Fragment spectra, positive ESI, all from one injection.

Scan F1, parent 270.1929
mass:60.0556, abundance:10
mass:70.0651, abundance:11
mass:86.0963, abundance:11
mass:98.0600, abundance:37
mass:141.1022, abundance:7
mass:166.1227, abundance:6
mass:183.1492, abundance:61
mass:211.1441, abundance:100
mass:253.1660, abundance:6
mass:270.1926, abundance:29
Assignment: Likely formula C12H23N5O2 ([M+H]+, ion C12H24N5O2+). Confidence 1.00. tR 2.2 min.
Peak assignments: 270.1926 = C12H24N5O2+ (precursor); 253.1660 = C12H21N4O2+ (loss of NH3); 211.1441 = C11H19N2O2+ (loss of CH5N3); 183.1492 = C10H19N2O+ (loss of C2H5N3O); 166.1227 = C10H16NO+ (loss of C2H8N4O); 141.1022 = C7H13N2O+ (loss of C5H11N3O); 98.0600 = C5H8NO+ (loss of C7H16N4O); 86.0963 = C5H12N+ (loss of C7H12N4O2); 70.0651 = C4H8N+
Possible structures for C12H23N5O2 [M+H]+ (probability): cyclo(L-Leu-Arg), CC(C)CC1NC(=O)C(CCCNC(=N)N)NC1=O, p=44%; CCC(C)C1NC(=O)C(CCCNC(=N)N)NC1=O (in silico), p=7%; none of these, p=49%

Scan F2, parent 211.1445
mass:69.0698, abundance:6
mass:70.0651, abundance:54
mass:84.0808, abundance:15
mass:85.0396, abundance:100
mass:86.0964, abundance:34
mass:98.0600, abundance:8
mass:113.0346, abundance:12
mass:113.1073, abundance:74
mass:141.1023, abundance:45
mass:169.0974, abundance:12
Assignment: The ion is C11H19N2O2+. Confidence 1.00. tR 2.2 min.
Peak assignments: 169.0974 = C8H13N2O2+ (loss of C3H6); 141.1023 = C7H13N2O+ (loss of C4H6O); 113.1073 = C6H13N2+ (loss of C5H6O2); 113.0346 = C4H5N2O2+ (loss of C7H14); 98.0600 = C5H8NO+ (loss of C6H11NO); 86.0964 = C5H12N+ (loss of C6H7NO2); 85.0396 = C3H5N2O+ (loss of C8H14O); 84.0808 = C5H10N+ (loss of C6H9NO2); 70.0651 = C4H8N+ (loss of C7H11NO2); 69.0698 = C5H9+ (loss of C6H10N2O2)

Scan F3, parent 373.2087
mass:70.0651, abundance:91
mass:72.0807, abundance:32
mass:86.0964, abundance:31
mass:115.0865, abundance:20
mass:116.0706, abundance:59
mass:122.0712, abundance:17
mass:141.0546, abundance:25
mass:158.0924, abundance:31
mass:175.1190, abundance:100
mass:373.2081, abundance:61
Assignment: Likely formula C16H28N4O6 ([M+H]+, ion C16H29N4O6+). Confidence 0.95. tR 2.3 min.
Peak assignments: 373.2081 = C16H29N4O6+ (precursor); 175.1190 = C6H15N4O2+ (loss of C10H14O4); 158.0924 = C6H12N3O2+; 141.0546 = C7H9O3+; 122.0712 = C6H8N3+; 116.0706 = C5H10NO2+; 115.0865 = C5H11N2O+; 86.0964 = C5H12N+; 72.0807 = C4H10N+; 70.0651 = C4H8N+

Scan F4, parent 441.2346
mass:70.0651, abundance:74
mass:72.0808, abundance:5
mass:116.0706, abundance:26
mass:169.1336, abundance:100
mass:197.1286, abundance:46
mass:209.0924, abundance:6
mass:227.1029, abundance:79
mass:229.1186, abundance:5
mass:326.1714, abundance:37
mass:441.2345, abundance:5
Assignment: Likely formula C20H32N4O7 ([M+H]+, ion C20H33N4O7+). Confidence 0.98. tR 2.3 min.
Peak assignments: 441.2345 = C20H33N4O7+ (precursor); 326.1714 = C15H24N3O5+ (loss of C5H9NO2); 229.1186 = C10H17N2O4+; 227.1029 = C10H15N2O4+; 209.0924 = C10H13N2O3+; 197.1286 = C10H17N2O2+; 169.1336 = C9H17N2O+; 116.0706 = C5H10NO2+; 72.0808 = C4H10N+; 70.0651 = C4H8N+
Possible structures for C20H32N4O7 [M+H]+ (probability): CC(C)C(NC(=O)C1CCCN1)C(=O)NC(CCC(=O)O)C(=O)N1CCCC1C(=O)O (in silico), p=22%; none of these, p=78%

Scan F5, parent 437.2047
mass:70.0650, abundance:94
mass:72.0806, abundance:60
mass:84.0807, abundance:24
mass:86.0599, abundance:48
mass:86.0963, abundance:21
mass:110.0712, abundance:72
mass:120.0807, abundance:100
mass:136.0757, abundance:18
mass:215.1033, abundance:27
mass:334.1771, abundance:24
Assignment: Likely formula C20H28N4O7 ([M+H]+, ion C20H29N4O7+). Confidence 0.94. tR 2.4 min.
Peak assignments: 215.1033 = C9H15N2O4+; 136.0757 = C8H10NO+; 120.0807 = C8H10N+; 110.0712 = C5H8N3+; 86.0963 = C5H12N+; 86.0599 = C4H8NO+; 84.0807 = C5H10N+; 72.0806 = C4H10N+; 70.0650 = C4H8N+

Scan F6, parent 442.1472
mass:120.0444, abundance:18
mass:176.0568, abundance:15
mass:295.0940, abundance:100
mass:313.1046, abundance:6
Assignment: C19H19N7O6, seen as [M+H]+; assigned to folic acid, Nc1nc(=O)c2nc(CNc3ccc(C(=O)NC(CCC(=O)O)C(=O)O)cc3)cnc2[nH]1. Confidence 0.98. tR 2.5 min.
Peak assignments: 313.1046 = C14H13N6O3+ (loss of C5H7NO3); 295.0940 = C14H11N6O2+ from *C(=O)c1ccc(NCc2cnc3[nH]c(N)nc(=O)c3n2)cc1; 176.0568 = C7H6N5O+ from *Cc1cnc2[nH]c(N)nc(=O)c2n1; 120.0444 = C7H6NO+
Possible structures for C19H19N7O6 [M+H]+ (probability): folic acid, Nc1nc(=O)c2nc(CNc3ccc(C(=O)NC(CCC(=O)O)C(=O)O)cc3)cnc2[nH]1, p=98%; none of these, p=2%

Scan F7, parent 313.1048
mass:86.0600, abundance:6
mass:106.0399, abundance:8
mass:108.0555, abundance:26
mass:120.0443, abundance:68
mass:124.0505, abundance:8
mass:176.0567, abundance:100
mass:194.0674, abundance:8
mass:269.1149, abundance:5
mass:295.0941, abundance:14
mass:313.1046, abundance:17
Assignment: Putatively Pteroic acid (C14H12N6O3, [M+H]+): n1c(CNc2ccc(C(=O)O)cc2)cnc2[nH]c(N)nc(=O)c12. tR 2.5 min.
Peak assignments: 313.1046 = C14H13N6O3+ (precursor); 295.0941 = C14H11N6O2+ (loss of H2O); 269.1149 = C13H13N6O+ (loss of CO2); 194.0674 = C7H8N5O2+ (loss of C7H5NO); 176.0567 = C7H6N5O+ from *Cc1cnc2[nH]c(N)nc(=O)c2n1; 124.0505 = C5H6N3O+ (loss of C9H7N3O2); 120.0443 = C7H6NO+ (loss of C7H7N5O2); 108.0555 = C5H6N3+; 106.0399 = C5H4N3+

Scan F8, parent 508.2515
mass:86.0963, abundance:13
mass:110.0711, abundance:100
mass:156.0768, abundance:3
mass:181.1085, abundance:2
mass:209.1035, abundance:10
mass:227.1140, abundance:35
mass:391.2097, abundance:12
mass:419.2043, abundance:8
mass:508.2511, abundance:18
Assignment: Likely formula C22H33N7O7 ([M+H]+, ion C22H34N7O7+). Confidence 0.96. tR 2.7 min.
Peak assignments: 508.2511 = C22H34N7O7+ (precursor); 419.2043 = C19H27N6O5+ (loss of C3H7NO2); 227.1140 = C9H15N4O3+; 209.1035 = C9H13N4O2+; 110.0711 = C5H8N3+; 86.0963 = C5H12N+
Possible structures for C22H33N7O7 [M+H]+ (probability): CCC(C)C(NC(=O)CNC(=O)C1CCC(=O)N1)C(=O)NC(Cc1cnc[nH]1)C(=O)NC(C)C(=O)O (in silico), p=21%; none of these, p=79%

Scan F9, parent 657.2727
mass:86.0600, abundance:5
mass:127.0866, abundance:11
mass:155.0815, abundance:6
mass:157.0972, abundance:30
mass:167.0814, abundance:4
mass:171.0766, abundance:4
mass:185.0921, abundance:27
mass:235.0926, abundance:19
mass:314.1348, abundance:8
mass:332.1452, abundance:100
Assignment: The ion is C27H41N6O13+. Confidence 0.96. tR 2.7 min.
Peak assignments: 332.1452 = C13H22N3O7+; 314.1348 = C13H20N3O6+; 185.0921 = C8H13N2O3+; 167.0814 = C8H11N2O2+; 157.0972 = C7H13N2O2+; 155.0815 = C7H11N2O2+; 127.0866 = C6H11N2O+; 86.0600 = C4H8NO+

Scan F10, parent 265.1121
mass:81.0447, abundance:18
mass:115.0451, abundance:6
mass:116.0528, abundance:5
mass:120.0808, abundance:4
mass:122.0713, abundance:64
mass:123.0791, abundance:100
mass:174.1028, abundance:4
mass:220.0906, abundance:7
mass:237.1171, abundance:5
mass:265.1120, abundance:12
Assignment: The ion is C12H17N4OS+. Confidence 1.00. tR 2.8 min.
Peak assignments: 265.1120 = C12H17N4OS+ (precursor); 237.1171 = C11H17N4S+ (loss of CO); 220.0906 = C11H14N3S+ (loss of CH3NO); 174.1028 = C10H12N3+ (loss of C2H5NOS); 123.0791 = C6H9N3+•; 122.0713 = C6H8N3+ (loss of C6H9NOS); 120.0808 = C8H10N+ (loss of C4H7N3OS); 116.0528 = C5H10NS+ (loss of C7H7N3O); 81.0447 = C4H5N2+ (loss of C8H12N2OS)

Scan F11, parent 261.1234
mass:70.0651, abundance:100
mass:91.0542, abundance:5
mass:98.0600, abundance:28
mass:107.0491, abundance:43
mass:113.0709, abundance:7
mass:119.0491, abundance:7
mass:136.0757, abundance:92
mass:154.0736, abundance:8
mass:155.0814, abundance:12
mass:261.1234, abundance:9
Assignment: Level 2: cyclo(tyrosyl-prolyl) | C14H16N2O3 | [M+H]+ | C1CCC2C(O)=NC(Cc3ccc(O)cc3)C(=O)N12. tR 2.8 min.
Peak assignments: 261.1234 = C14H17N2O3+ (precursor); 155.0814 = C7H11N2O2+ from *C1N=C(O)C2CCCN2C1=O; 136.0757 = C8H10NO+ tyrosine immonium; 119.0491 = C8H7O+ (loss of C6H10N2O2); 113.0709 = C5H9N2O+ (loss of C9H8O2); 107.0491 = C7H7O+ hydroxybenzyl; 98.0600 = C5H8NO+ (loss of C9H9NO2); 70.0651 = C4H8N+ pyrrolinium (proline/pyrrolidine immonium)

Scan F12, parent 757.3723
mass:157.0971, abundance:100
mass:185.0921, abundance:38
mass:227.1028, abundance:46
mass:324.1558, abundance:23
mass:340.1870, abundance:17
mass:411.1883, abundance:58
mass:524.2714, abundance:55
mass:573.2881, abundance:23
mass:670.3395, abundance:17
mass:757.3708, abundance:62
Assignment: Likely formula C32H52N8O13 ([M+H]+, ion C32H53N8O13+). Confidence 0.96. tR 2.8 min.
Peak assignments: 757.3708 = C32H53N8O13+ (precursor); 670.3395 = C29H48N7O11+ (loss of C3H5NO2); 573.2881 = C24H41N6O10+ (loss of C8H12N2O3); 185.0921 = C8H13N2O3+; 157.0971 = C7H13N2O2+

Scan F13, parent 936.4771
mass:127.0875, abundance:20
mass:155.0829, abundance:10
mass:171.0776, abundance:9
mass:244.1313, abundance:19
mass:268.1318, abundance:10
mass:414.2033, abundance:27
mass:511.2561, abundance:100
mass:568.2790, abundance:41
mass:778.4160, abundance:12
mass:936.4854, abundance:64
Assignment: No confident match or formula. tR 3.0 min.

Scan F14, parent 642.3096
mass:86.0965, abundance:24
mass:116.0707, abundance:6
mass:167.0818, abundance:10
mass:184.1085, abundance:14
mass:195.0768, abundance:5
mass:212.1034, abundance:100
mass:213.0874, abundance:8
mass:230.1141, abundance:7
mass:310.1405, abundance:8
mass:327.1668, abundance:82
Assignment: The ion is C27H44N7O11+. Confidence 0.99. tR 3.1 min.
Peak assignments: 327.1668 = C14H23N4O5+; 212.1034 = C9H14N3O3+; 195.0768 = C9H11N2O3+; 184.1085 = C8H14N3O2+; 167.0818 = C8H11N2O2+; 116.0707 = C5H10NO2+; 86.0965 = C5H12N+

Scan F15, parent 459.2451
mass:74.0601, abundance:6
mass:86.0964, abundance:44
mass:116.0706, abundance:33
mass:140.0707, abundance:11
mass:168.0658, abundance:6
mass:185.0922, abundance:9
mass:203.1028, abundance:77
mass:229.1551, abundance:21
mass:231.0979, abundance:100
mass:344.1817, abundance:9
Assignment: Likely formula C20H34N4O8 ([M+H]+, ion C20H35N4O8+). Confidence 0.98. tR 3.1 min.
Peak assignments: 344.1817 = C15H26N3O6+ (loss of C5H9NO2); 231.0979 = C9H15N2O5+; 229.1551 = C11H21N2O3+; 203.1028 = C8H15N2O4+; 185.0922 = C8H13N2O3+; 168.0658 = C8H10NO3+; 140.0707 = C7H10NO2+; 116.0706 = C5H10NO2+; 86.0964 = C5H12N+; 74.0601 = C3H8NO+
Possible structures for C20H34N4O8 [M+H]+ (probability): CCC(C)C(NC(=O)C(CCC(=O)O)NC(=O)C(N)C(C)O)C(=O)N1CCCC1C(=O)O (in silico), p=6%; CC(C)CC(NC(=O)C(CCC(=O)O)NC(=O)C(N)C(C)O)C(=O)N1CCCC1C(=O)O (in silico), p=6%; none of these, p=88%

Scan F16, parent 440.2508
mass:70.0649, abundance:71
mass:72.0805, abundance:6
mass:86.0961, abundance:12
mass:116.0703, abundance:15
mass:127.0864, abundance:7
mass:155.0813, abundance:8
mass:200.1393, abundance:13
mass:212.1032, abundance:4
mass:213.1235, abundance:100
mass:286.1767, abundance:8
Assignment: Likely formula C20H33N5O6 ([M+H]+, ion C20H34N5O6+). Class: Polypeptides. Confidence 0.97. tR 3.2 min.
Peak assignments: 286.1767 = C13H24N3O4+ (loss of C7H10N2O2); 213.1235 = C10H17N2O3+; 212.1032 = C9H14N3O3+; 200.1393 = C9H18N3O2+; 155.0813 = C7H11N2O2+; 127.0864 = C6H11N2O+; 116.0703 = C5H10NO2+; 86.0961 = C5H12N+; 72.0805 = C4H10N+; 70.0649 = C4H8N+
Possible structures for C20H33N5O6 [M+H]+ (probability): CCC(C)C(NC(=O)C(N)CC(N)=O)C(=O)N1CCCC1C(=O)N1CCCC1C(=O)O (in silico), p=15%; none of these, p=85%

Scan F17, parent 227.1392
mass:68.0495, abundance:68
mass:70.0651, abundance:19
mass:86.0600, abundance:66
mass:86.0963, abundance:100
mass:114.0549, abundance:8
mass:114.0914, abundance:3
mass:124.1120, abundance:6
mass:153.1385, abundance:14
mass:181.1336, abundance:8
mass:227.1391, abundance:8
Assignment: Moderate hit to cyclo(L-Leu-L-4-Hyp), CC(C)CC1NC(=O)C2CC(O)CN2C1=O; C11H18N2O3 as [M+H]+. The formula is firmer than the structure. tR 3.2 min.
Peak assignments: 227.1391 = C11H19N2O3+ (precursor); 181.1336 = C10H17N2O+ (loss of CH2O2); 153.1385 = C9H17N2+ (loss of C2H2O3); 114.0914 = C6H12NO+ (loss of C5H7NO2); 114.0549 = C5H8NO2+ (loss of C6H11NO); 86.0963 = C5H12N+ (loss of C6H7NO3); 86.0600 = C4H8NO+ (loss of C7H11NO2); 68.0495 = C4H6N+ (loss of C7H13NO3)

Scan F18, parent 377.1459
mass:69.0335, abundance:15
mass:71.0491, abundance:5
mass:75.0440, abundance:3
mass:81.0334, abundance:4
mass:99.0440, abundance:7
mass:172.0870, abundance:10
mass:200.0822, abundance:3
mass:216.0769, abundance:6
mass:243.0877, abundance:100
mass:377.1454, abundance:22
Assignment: Putatively Riboflavin (C17H20N4O6, [M+H]+): Cc1cc2nc3c(=O)[nH]c(=O)nc-3n(CC(O)C(O)C(O)CO)c2cc1C. tR 3.3 min.
Peak assignments: 377.1454 = C17H21N4O6+ (precursor); 243.0877 = C12H11N4O2+ from *n1c2nc(=O)[nH]c(=O)c-2nc2cc(C)c(C)cc21; 216.0769 = C11H10N3O2+ (loss of C6H11NO4); 200.0822 = C11H10N3O+ (loss of C6H11NO5); 172.0870 = C10H10N3+; 99.0440 = C5H7O2+; 81.0334 = C5H5O+; 75.0440 = C3H7O2+; 71.0491 = C4H7O+; 69.0335 = C4H5O+

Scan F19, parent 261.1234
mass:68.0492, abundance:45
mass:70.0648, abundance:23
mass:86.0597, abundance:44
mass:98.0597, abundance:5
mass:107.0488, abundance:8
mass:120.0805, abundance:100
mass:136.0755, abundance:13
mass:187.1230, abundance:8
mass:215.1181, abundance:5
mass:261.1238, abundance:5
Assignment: Likely formula C14H16N2O3 ([M+H]+, ion C14H17N2O3+). Class: Carboxylic acids and derivatives. Confidence 0.93. tR 3.4 min.
Peak assignments: 261.1238 = C14H17N2O3+ (precursor); 215.1181 = C13H15N2O+ (loss of CH2O2); 187.1230 = C12H15N2+ (loss of C2H2O3); 136.0755 = C8H10NO+ (loss of C6H7NO2); 120.0805 = C8H10N+ (loss of C6H7NO3); 107.0488 = C7H7O+ (loss of C7H10N2O2); 98.0597 = C5H8NO+ (loss of C9H9NO2); 86.0597 = C4H8NO+ (loss of C10H9NO2); 70.0648 = C4H8N+ (loss of C10H9NO3); 68.0492 = C4H6N+ (loss of C10H11NO3)
Possible structures for C14H16N2O3 [M+H]+ (probability): cyclo(Phe-4-Hyp), O=C1C(Cc2ccccc2)N=C(O)C2CC(O)CN12, p=30%; cyclo(tyrosyl-prolyl), O=C1NC(Cc2ccc(O)cc2)C(=O)N2CCCC12, p=27%; cyclo(-L-Phe-D-6-Hyp), O=C1C(Cc2ccccc2)N=C(O)C2(O)CCCN12, p=9%; O=C1NC(Cc2ccccc2)C(=O)N2CCC(O)C12, p=3%; none of these, p=31%

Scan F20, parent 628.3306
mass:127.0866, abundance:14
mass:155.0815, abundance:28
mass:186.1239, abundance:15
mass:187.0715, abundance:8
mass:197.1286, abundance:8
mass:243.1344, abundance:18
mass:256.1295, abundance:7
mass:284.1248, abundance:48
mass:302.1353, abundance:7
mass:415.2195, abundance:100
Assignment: Likely formula C27H45N7O10 ([M+H]+, ion C27H46N7O10+). Confidence 0.97. tR 3.4 min.
Peak assignments: 197.1286 = C10H17N2O2+; 187.0715 = C7H11N2O4+; 186.1239 = C8H16N3O2+; 155.0815 = C7H11N2O2+; 127.0866 = C6H11N2O+
Possible structures for C27H45N7O10 [M+H]+ (probability): CCC(C)C(NC(=O)C(CCC(=O)O)NC(=O)CNC(=O)C1CCCN1C(=O)C(NC(=O)C(N)CC(N)=O)C(C)C)C(=O)O (in silico), p=8%; CC(C)CC(NC(=O)C(CCC(=O)O)NC(=O)CNC(=O)C1CCCN1C(=O)C(NC(=O)C(N)CC(N)=O)C(C)C)C(=O)O (in silico), p=3%; none of these, p=89%

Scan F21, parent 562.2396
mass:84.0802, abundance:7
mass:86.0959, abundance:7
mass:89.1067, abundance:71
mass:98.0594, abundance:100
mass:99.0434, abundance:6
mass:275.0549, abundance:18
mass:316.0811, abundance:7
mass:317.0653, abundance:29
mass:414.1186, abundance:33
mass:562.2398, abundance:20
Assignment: No confident match or formula. tR 3.5 min.

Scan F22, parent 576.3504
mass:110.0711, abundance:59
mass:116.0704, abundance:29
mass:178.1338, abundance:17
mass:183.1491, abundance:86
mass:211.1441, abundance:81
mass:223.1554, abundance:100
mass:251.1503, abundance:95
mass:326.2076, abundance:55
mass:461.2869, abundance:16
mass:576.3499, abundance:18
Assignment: Likely formula C28H45N7O6 ([M+H]+, ion C28H46N7O6+). Class: Polypeptides. Confidence 0.99. tR 3.7 min.
Peak assignments: 576.3499 = C28H46N7O6+ (precursor); 461.2869 = C23H37N6O4+ (loss of C5H9NO2); 251.1503 = C12H19N4O2+; 223.1554 = C11H19N4O+; 211.1441 = C11H19N2O2+; 183.1491 = C10H19N2O+; 178.1338 = C10H16N3+; 116.0704 = C5H10NO2+; 110.0711 = C5H8N3+
Possible structures for C28H45N7O6 [M+H]+ (probability): CC(C)CC(NC(=O)C1CCCN1C(=O)C(CC(C)C)NC(=O)C(N)Cc1cnc[nH]1)C(=O)N1CCCC1C(=O)O, p=30%; CC(C)CC(N)C(=O)NC(Cc1cnc[nH]1)C(=O)N1CCCC1C(=O)NC(CC(C)C)C(=O)N1CCCC1C(=O)O (in silico), p=4%; none of these, p=66%

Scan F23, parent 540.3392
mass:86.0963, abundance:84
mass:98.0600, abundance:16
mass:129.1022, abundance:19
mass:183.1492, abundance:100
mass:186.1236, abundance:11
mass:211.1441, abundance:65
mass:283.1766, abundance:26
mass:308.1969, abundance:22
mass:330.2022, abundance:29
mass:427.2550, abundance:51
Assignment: Likely formula C26H45N5O7 ([M+H]+, ion C26H46N5O7+). Confidence 0.97. tR 3.8 min.
Peak assignments: 427.2550 = C20H35N4O6+ (loss of C6H11NO); 330.2022 = C15H28N3O5+; 308.1969 = C16H26N3O3+; 283.1766 = C13H23N4O3+; 211.1441 = C11H19N2O2+; 186.1236 = C8H16N3O2+; 183.1492 = C10H19N2O+; 129.1022 = C6H13N2O+; 98.0600 = C5H8NO+; 86.0963 = C5H12N+
Possible structures for C26H45N5O7 [M+H]+ (probability): CCC(C)C(N)C(=O)N1CCCC1C(=O)N1CCCC1C(=O)NC(CC(C)C)C(=O)NC(C(=O)O)C(C)O, p=46%; CCC(C)C(N)C(=O)N1CCCC1C(=O)N1CCCC1C(=O)NC(C(=O)NC(C(=O)O)C(C)O)C(C)CC (in silico), p=4%; CC(C)CC(N)C(=O)N1CCCC1C(=O)N1CCCC1C(=O)NC(CC(C)C)C(=O)NC(C(=O)O)C(C)O (in silico), p=3%; none of these, p=47%

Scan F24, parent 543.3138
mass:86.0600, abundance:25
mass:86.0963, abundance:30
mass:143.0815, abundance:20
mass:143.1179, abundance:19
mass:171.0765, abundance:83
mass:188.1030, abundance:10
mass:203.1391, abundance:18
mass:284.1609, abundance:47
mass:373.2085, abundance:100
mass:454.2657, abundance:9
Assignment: Likely formula C24H42N6O8 ([M+H]+, ion C24H43N6O8+). Confidence 0.98. tR 3.8 min.
Peak assignments: 454.2657 = C21H36N5O6+ (loss of C3H7NO2); 373.2085 = C16H29N4O6+ (loss of C8H14N2O2); 284.1609 = C13H22N3O4+; 203.1391 = C9H19N2O3+; 188.1030 = C7H14N3O3+; 171.0765 = C7H11N2O3+; 143.1179 = C7H15N2O+; 143.0815 = C6H11N2O2+; 86.0963 = C5H12N+; 86.0600 = C4H8NO+

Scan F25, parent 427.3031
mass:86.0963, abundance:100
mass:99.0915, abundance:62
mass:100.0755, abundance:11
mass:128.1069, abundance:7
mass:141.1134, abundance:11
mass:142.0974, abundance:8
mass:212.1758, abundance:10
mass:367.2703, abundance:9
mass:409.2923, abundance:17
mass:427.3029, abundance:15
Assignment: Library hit: leupeptin; C20H38N6O4; [M+H]+; CC(=O)NC(CC(C)C)C(=O)NC(CC(C)C)C(=O)NC(C=O)CCCN=C(N)N. A positional isomer or stereoisomer could give the same spectrum. tR 3.9 min.
Peak assignments: 427.3029 = C20H39N6O4+ (precursor); 409.2923 = C20H37N6O3+ (loss of H2O); 367.2703 = C19H35N4O3+ (loss of CH4N2O); 212.1758 = C11H22N3O+; 142.0974 = C6H12N3O+; 141.1134 = C6H13N4+; 128.1069 = C7H14NO+; 100.0755 = C5H10NO+; 99.0915 = C5H11N2+; 86.0963 = C5H12N+

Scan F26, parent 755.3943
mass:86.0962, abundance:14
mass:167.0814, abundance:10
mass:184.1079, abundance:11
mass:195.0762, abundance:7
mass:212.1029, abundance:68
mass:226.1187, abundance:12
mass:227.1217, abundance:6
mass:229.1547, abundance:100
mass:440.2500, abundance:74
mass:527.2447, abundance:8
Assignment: Likely formula C33H54N8O12 ([M+H]+, ion C33H55N8O12+). Confidence 0.93. tR 4.1 min.
Peak assignments: 527.2447 = C22H35N6O9+; 229.1547 = C11H21N2O3+; 226.1187 = C10H16N3O3+; 212.1029 = C9H14N3O3+; 195.0762 = C9H11N2O3+; 184.1079 = C8H14N3O2+; 167.0814 = C8H11N2O2+; 86.0962 = C5H12N+

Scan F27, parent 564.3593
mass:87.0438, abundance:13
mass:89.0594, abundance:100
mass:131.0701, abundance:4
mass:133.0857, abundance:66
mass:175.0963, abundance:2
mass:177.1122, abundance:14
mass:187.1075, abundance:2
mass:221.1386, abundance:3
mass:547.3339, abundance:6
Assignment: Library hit: dodecaethylene glycol; C24H50O13; [M+NH4]+; OCCOCCOCCOCCOCCOCCOCCOCCOCCOCCOCCOCCO. tR 4.1 min.
Peak assignments: 221.1386 = C10H21O5+ from *CCOCCOCCOCCOCCO; 177.1122 = C8H17O4+ from *CCOCCOCCOCCO; 175.0963 = C8H15O4+; 131.0701 = C6H11O3+; 89.0594 = C4H9O2+ from *CCOCCO; 87.0438 = C4H7O2+

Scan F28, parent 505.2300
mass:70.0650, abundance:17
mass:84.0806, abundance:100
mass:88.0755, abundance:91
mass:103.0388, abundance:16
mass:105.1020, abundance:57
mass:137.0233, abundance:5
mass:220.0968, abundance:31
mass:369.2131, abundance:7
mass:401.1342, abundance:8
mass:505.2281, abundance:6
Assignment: Likely formula C24H32N4O8 ([M+H]+, ion C24H33N4O8+). Confidence 0.98. tR 4.2 min.
Peak assignments: 505.2281 = C24H33N4O8+ (precursor); 401.1342 = C20H21N2O7+ (loss of C4H12N2O); 369.2131 = C17H29N4O5+ (loss of C7H4O3); 220.0968 = C12H14NO3+; 137.0233 = C7H5O3+; 105.1020 = C4H13N2O+; 103.0388 = C4H7O3+; 88.0755 = C4H10NO+; 84.0806 = C5H10N+; 70.0650 = C4H8N+

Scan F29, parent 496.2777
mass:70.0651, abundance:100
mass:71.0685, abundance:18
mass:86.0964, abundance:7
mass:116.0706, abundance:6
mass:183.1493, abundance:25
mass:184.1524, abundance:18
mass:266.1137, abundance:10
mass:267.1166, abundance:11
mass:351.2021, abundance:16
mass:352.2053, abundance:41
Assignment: Likely formula C23H37N5O7 ([M+H]+, ion C23H38N5O7+). Confidence 0.92. tR 4.2 min.
Peak assignments: 351.2021 = C17H27N4O4+ (loss of C6H11NO3); 266.1137 = C12H16N3O4+; 183.1493 = C10H19N2O+; 116.0706 = C5H10NO2+; 86.0964 = C5H12N+; 70.0651 = C4H8N+

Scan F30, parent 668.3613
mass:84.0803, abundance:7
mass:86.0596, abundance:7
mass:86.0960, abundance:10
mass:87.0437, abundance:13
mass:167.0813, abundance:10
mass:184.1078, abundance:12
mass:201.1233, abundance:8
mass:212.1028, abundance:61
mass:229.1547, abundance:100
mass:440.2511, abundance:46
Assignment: Likely formula C30H49N7O10 ([M+H]+, ion C30H50N7O10+). Confidence 0.93. tR 4.3 min.
Peak assignments: 229.1547 = C11H21N2O3+; 212.1028 = C9H14N3O3+; 201.1233 = C9H17N2O3+; 184.1078 = C8H14N3O2+; 167.0813 = C8H11N2O2+; 87.0437 = C4H7O2+; 86.0960 = C5H12N+; 86.0596 = C4H8NO+; 84.0803 = C5H10N+

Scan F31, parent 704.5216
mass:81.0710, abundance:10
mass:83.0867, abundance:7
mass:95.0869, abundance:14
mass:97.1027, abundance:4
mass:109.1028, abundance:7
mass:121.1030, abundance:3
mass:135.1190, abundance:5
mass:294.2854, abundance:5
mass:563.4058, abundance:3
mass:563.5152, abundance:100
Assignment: The ion is C38H75NO8P+. Confidence 0.91. tR 4.3 min.
Peak assignments: 563.5152 = C33H72O4P+ (loss of C5H3NO4)

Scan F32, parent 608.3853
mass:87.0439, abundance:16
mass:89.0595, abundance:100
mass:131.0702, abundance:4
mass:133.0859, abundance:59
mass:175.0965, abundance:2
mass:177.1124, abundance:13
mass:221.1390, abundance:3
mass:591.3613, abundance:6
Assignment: Tentative: HO-PEG13-OH (C26H54O14, [M+NH4]+), OCCOCCOCCOCCOCCOCCOCCOCCOCCOCCOCCOCCOCCO, or a close isomer. tR 4.3 min.
Peak assignments: 221.1390 = C10H21O5+; 177.1124 = C8H17O4+; 89.0595 = C4H9O2+; 87.0439 = C4H7O2+

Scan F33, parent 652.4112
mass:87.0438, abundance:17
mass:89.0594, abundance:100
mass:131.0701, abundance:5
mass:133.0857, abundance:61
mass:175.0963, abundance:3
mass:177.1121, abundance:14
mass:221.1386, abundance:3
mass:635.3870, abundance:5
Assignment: [M+NH4]+ of C28H58O15. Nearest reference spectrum HO-PEG14-OH, OCCOCCOCCOCCOCCOCCOCCOCCOCCOCCOCCOCCOCCOCCO; the fit is partial, so an isomer is as likely. tR 4.4 min.
Peak assignments: 221.1386 = C10H21O5+; 177.1121 = C8H17O4+; 175.0963 = C8H15O4+; 131.0701 = C6H11O3+; 89.0594 = C4H9O2+; 87.0438 = C4H7O2+

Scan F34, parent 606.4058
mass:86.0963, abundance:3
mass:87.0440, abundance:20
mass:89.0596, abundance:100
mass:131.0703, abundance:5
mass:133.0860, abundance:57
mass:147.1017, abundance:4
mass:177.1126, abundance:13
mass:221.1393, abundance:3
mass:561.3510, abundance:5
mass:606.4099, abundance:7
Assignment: Likely formula C27H56O13 ([M+NH4]+, ion C27H60NO13+). Class: Organooxygen compounds. Confidence 0.98. tR 4.5 min.
Peak assignments: 606.4099 = C27H60NO13+ (precursor); 177.1126 = C8H17O4+; 147.1017 = C7H15O3+; 131.0703 = C6H11O3+; 89.0596 = C4H9O2+; 87.0440 = C4H7O2+

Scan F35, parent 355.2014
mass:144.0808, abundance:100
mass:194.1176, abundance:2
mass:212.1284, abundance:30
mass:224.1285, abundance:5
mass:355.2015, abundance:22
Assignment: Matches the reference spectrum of Yohimbine. Formula C21H26N2O3, ion [M+H]+, structure COC(=O)C1C(O)CCC2CN3CCc4c([nH]c5ccccc45)C3CC21. tR 4.6 min.
Peak assignments: 355.2015 = C21H27N2O3+ (precursor); 224.1285 = C12H18NO3+ (loss of C9H9N); 212.1284 = C11H18NO3+ (loss of C10H9N); 194.1176 = C11H16NO2+ (loss of C10H11NO); 144.0808 = C10H10N+

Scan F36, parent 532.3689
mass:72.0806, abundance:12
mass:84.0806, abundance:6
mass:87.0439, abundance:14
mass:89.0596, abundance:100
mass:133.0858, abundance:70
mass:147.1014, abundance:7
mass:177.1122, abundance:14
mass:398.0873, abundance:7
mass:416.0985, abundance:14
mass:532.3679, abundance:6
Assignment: Likely formula C24H50O11 ([M+NH4]+, ion C24H54NO11+). Confidence 0.92. tR 4.6 min.
Peak assignments: 532.3679 = C24H54NO11+ (precursor); 177.1122 = C8H17O4+; 147.1014 = C7H15O3+; 89.0596 = C4H9O2+; 87.0439 = C4H7O2+
Possible structures for C24H50O11 [M+NH4]+ (probability): CC(CO)OCC(C)OCC(C)OCC(C)OCCOCCOCCOCCOCCOCCO (in silico), p=8%; CCCCOCCOCCOCCOCCOCCOCCOCCOCCOCCOCCO, p=8%; CCC(C)OCCOCCOCCOCCOCCOCCOCCOCCOCCOCCO, p=4%; none of these, p=80%

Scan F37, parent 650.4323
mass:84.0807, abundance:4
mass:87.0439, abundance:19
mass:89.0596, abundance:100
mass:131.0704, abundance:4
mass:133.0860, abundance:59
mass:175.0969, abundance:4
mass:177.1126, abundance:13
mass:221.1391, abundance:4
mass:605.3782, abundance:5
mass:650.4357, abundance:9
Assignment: Likely formula C29H60O14 ([M+NH4]+, ion C29H64NO14+). Confidence 0.91. tR 4.6 min.
Peak assignments: 650.4357 = C29H64NO14+ (precursor); 177.1126 = C8H17O4+; 175.0969 = C8H15O4+; 131.0704 = C6H11O3+; 89.0596 = C4H9O2+; 87.0439 = C4H7O2+

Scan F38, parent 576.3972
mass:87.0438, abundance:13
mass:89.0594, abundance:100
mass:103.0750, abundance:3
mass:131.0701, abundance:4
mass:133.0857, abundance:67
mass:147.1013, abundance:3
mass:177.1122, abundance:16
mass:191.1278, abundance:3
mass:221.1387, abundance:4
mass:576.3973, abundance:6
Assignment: Likely formula C26H54O12 ([M+NH4]+, ion C26H58NO12+). Confidence 0.95. tR 4.7 min.
Peak assignments: 576.3973 = C26H58NO12+ (precursor); 221.1387 = C10H21O5+; 177.1122 = C8H17O4+; 131.0701 = C6H11O3+; 89.0594 = C4H9O2+; 87.0438 = C4H7O2+
Possible structures for C26H54O12 [M+NH4]+ (probability): COCCOCCOCCOCCOCCOCCOCCOCCOCCOCCOCCOC(C)C, p=21%; CCCOCCOCCOCCOCCOCCOCCOCCOCCOCCOCCOCCOC, p=9%; CCCOCCOCCOCCOCC(COCCOCCOCCOC)OCCOCCOCCOC, p=4%; none of these, p=66%

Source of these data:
Sample origin: Burkholderia
MS platform: Orbitrap ID-X
Sample metadata: extract: XAD resin; medium: M9; method: Orbitrap ID-X LC-MS/MS
Study: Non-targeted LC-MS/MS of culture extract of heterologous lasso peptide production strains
